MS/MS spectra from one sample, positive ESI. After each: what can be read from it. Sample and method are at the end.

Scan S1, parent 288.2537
mass=81.0704, height=10 [C6H9+]; mass=83.0861, height=14 [C6H11+];
mass=86.0969, height=10; mass=95.0859, height=11 [C7H11+ (C9H23NO3 lost)];
mass=97.1015, height=18 [C7H13+ (C9H21NO3 lost)]; mass=111.1170, height=11 [C8H15+ (C8H19NO3 lost)];
mass=147.1167, height=8 [C11H15+ (C5H19NO3 lost)]; mass=217.1949, height=18 [C16H25+ (H9NO3 lost)];
mass=235.2053, height=17 [C16H27O+ (2 H2O + NH3 lost)]; mass=288.2530, height=100 [C16H34NO3+ precursor]
Call: The ion is C16H34NO3+. Elutes at 2.9 min.

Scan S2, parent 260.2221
mass=88.1125, height=7 [C5H14N+ (C9H16O3 lost)]; mass=102.0552, height=7 [C4H8NO2+ (C10H22O lost)];
mass=158.1174, height=11 [C8H16NO2+ (C6H14O lost)]; mass=182.1901, height=17 [C12H24N+ (C2H6O3 lost)];
mass=200.2006, height=87 [C12H26NO+ (C2H4O2 lost)]; mass=201.2040, height=11;
mass=227.1275, height=8; mass=242.2110, height=34 [C14H28NO2+ (H2O lost)];
mass=243.2144, height=7; mass=260.2216, height=100 [C14H30NO3+ precursor]
Call: Ion C14H30NO3+, likely [M+H]+ of C14H29NO3; structure open. Elutes at 3.0 min.

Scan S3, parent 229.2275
mass=86.0968, height=100 [C5H12N+ (piece *CCCCCN)]; mass=87.1001, height=6;
mass=103.1232, height=12 [C5H15N2+ (piece *NCCCCCN)]; mass=127.1117, height=12 [C8H15O+ (piece *C(=O)CCCCCCC)];
mass=156.1018, height=5; mass=184.1692, height=4;
mass=212.1666, height=7; mass=212.2005, height=41 [C13H26NO+ (NH3 lost)];
mass=213.2038, height=7; mass=229.2270, height=94 [C13H29N2O+ precursor]
Call: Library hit: C(CCCC)CCC(=O)NCCCCCN; C13H28N2O; [M+H]+. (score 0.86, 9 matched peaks). Elutes at 3.0 min.

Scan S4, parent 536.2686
mass=89.0602, height=20 [C4H9O2+]; mass=133.0859, height=12 [C6H13O3+];
mass=149.0232, height=12 [C8H5O3+]; mass=193.0494, height=100 [C10H9O4+];
mass=194.0527, height=12; mass=237.0755, height=41 [C12H13O5+];
mass=238.0788, height=6; mass=281.1015, height=4 [C14H17O6+]
Call: Ion C24H42NO12+, likely [M+NH4]+ of C24H38O12; structure open. Class: Benzene and substituted derivatives. Elutes at 3.1 min.
Possible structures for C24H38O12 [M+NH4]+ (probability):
- 0.49 O=C(OCCOCCOCCOCCO)c1ccc(C(=O)OCCOCCOCCOCCO)cc1
- 0.11 O=C(OCCOCCOCCOCCO)c1ccccc1C(=O)OCCOCCOCCOCCO
- 0.40 none of these

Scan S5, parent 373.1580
mass=76.0398, height=6; mass=150.0369, height=6 [C8H8NS+];
mass=178.0318, height=100 [C9H8NOS+ (C11H17NO2 lost)]; mass=179.0351, height=12;
mass=373.1574, height=15 [C20H25N2O3S+ precursor]
Call: Level 2: Desacetyldiltiazem | C20H24N2O3S | [M+H]+ | COc1ccc(C2Sc3ccccc3N(CCN(C)C)C(=O)C2O)cc1. Class: Organoheterocyclic compounds / Benzothiazepines. Elutes at 3.1 min.

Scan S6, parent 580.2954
mass=89.0601, height=24 [C4H9O2+]; mass=133.0858, height=15 [C6H13O3+];
mass=149.0231, height=12 [C8H5O3+]; mass=177.1119, height=4 [C8H17O4+];
mass=193.0493, height=100 [C10H9O4+]; mass=194.0526, height=12;
mass=237.0753, height=48 [C12H13O5+]; mass=238.0785, height=7;
mass=281.1014, height=6 [C14H17O6+]
Call: Ion C26H46NO13+, likely [M+NH4]+ of C26H42O13; structure open. Class: Benzene and substituted derivatives. Elutes at 3.1 min.

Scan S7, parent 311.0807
mass=92.0498, height=11 [C6H6N+]; mass=108.0446, height=27 [C6H6NO+];
mass=155.0687, height=5; mass=156.0112, height=56 [C6H6NO2S+ (C6H9N3O2 lost)];
mass=156.0765, height=67 [C6H10N3O2+ (C6H5NO2S lost)]; mass=157.0146, height=5;
mass=157.0805, height=5; mass=218.0226, height=11 [C6H8N3O4S+ (C6H7N lost)];
mass=245.1028, height=17 [C12H13N4O2+ (H2O2S lost)]; mass=311.0802, height=100 [C12H15N4O4S+ precursor]
Call: Sulfadimethoxine, C12H14N4O4S, [M+H]+, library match (level 2). SMILES COc1cc(NS(=O)(=O)c2ccc(N)cc2)nc(OC)n1 The isomer Sulfadoxine (COc1ncnc(NS(=O)(=O)c2ccc(N)cc2)c1OC) fits about as well. Class: Benzenoids / Benzene and substituted derivatives. Elutes at 3.1 min.

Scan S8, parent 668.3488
mass=79.0547, height=9 [C6H7+]; mass=81.0340, height=12 [C5H5O+];
mass=83.0496, height=8 [C5H7O+]; mass=89.0601, height=35 [C4H9O2+];
mass=133.0858, height=24 [C6H13O3+]; mass=149.0231, height=15 [C8H5O3+];
mass=193.0493, height=100 [C10H9O4+]; mass=194.0526, height=12;
mass=237.0754, height=70 [C12H13O5+]; mass=238.0786, height=9
Call: Ion C30H54NO15+, likely [M+NH4]+ of C30H50O15; structure open. Elutes at 3.2 min.

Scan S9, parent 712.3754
mass=79.0547, height=14 [C6H7+]; mass=81.0340, height=21 [C5H5O+];
mass=83.0496, height=11 [C5H7O+]; mass=89.0601, height=40 [C4H9O2+];
mass=133.0858, height=27 [C6H13O3+]; mass=149.0231, height=16 [C8H5O3+];
mass=193.0493, height=100 [C10H9O4+]; mass=194.0526, height=11;
mass=237.0753, height=79 [C12H13O5+]; mass=238.0786, height=11
Call: Ion C32H58NO16+, likely [M+NH4]+ of C32H54O16; structure open. Class: Benzene and substituted derivatives. Elutes at 3.2 min.
Possible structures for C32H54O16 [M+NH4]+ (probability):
- 0.09 O=C(OCCOCCOCCOCCOCCOCCO)c1ccccc1C(=O)OCCOCCOCCOCCOCCOCCO (in silico)
- 0.03 O=C(OCCOCCOCCOCCOCCOCCO)c1ccc(C(=O)OCCOCCOCCOCCOCCOCCO)cc1 (in silico)
- 0.88 none of these

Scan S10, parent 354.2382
mass=81.0704, height=6 [C6H9+]; mass=85.0653, height=7 [C5H9O+];
mass=114.0663, height=28 [C4H8N3O+]; mass=149.1323, height=5 [C11H17+];
mass=195.1378, height=4 [C12H19O2+ (C6H13N3O2 lost)]; mass=241.1794, height=7 [C14H25O3+ (C4H7N3O lost)];
mass=290.1857, height=18 [C16H24N3O2+ (C2H8O2 lost)]; mass=308.1964, height=100 [C16H26N3O3+ (C2H6O lost)];
mass=309.1994, height=23; mass=354.2358, height=26 [C18H32N3O4+ precursor]
Call: Formula only (level 4): C18H31N3O4, [M+H]+. Elutes at 3.3 min.

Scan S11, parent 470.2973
mass=86.0969, height=6; mass=87.0445, height=5 [C4H7O2+];
mass=89.0602, height=17 [C4H9O2+]; mass=125.0962, height=5 [C8H13O+];
mass=133.0859, height=8 [C6H13O3+]; mass=215.1276, height=100 [C11H19O4+];
mass=216.1310, height=14; mass=259.1537, height=10;
mass=303.1798, height=7; mass=435.2579, height=9 [C21H39O9+ (H2O + NH3 lost)]
Call: Ion C21H44NO10+, likely [M+NH4]+ of C21H40O10; structure open. Elutes at 3.3 min.
Possible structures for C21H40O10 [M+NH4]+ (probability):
- 0.19 O=C(O)CCCCCCCC(=O)OCCOCCOCCOCCOCCOCCO (in silico)
- 0.81 none of these

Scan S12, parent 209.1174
mass=79.0547, height=38 [C6H7+ (C6H10O3 lost)]; mass=81.0704, height=33 [C6H9+ (C6H8O3 lost)];
mass=93.0702, height=68 [C7H9+ (C5H8O3 lost)]; mass=95.0858, height=81 [C7H11+ (C5H6O3 lost)];
mass=107.0857, height=57 [C8H11+ (C4H6O3 lost)]; mass=119.0856, height=21 [C9H11+ (C3H6O3 lost)];
mass=121.1012, height=24 [C9H13+ (C3H4O3 lost)]; mass=135.1167, height=100 [C10H15+ (C2H2O3 lost)];
mass=145.1010, height=65 [C11H13+ (CH2O2 + H2O lost)]; mass=163.1115, height=92 [C11H15O+ (CH2O2 lost)]
Call: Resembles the [M+H]+ spectrum of Dihydroactinidiolide (CC1(C)CCCC2(C)OC(=O)C=C12, m/z 181.1223); the precursor differs by +CO. That gives C12H16O3 ([M+H]+). The formula is firmer than the structure. Elutes at 3.3 min.

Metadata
Organism: Homo sapiens
Instrument: Q Exactive
Preparation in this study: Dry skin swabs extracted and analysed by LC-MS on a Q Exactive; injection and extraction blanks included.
Clinical group: post rupture
Time: 16 days since placement
Material: skin swab, left hip (dry swab)
Title: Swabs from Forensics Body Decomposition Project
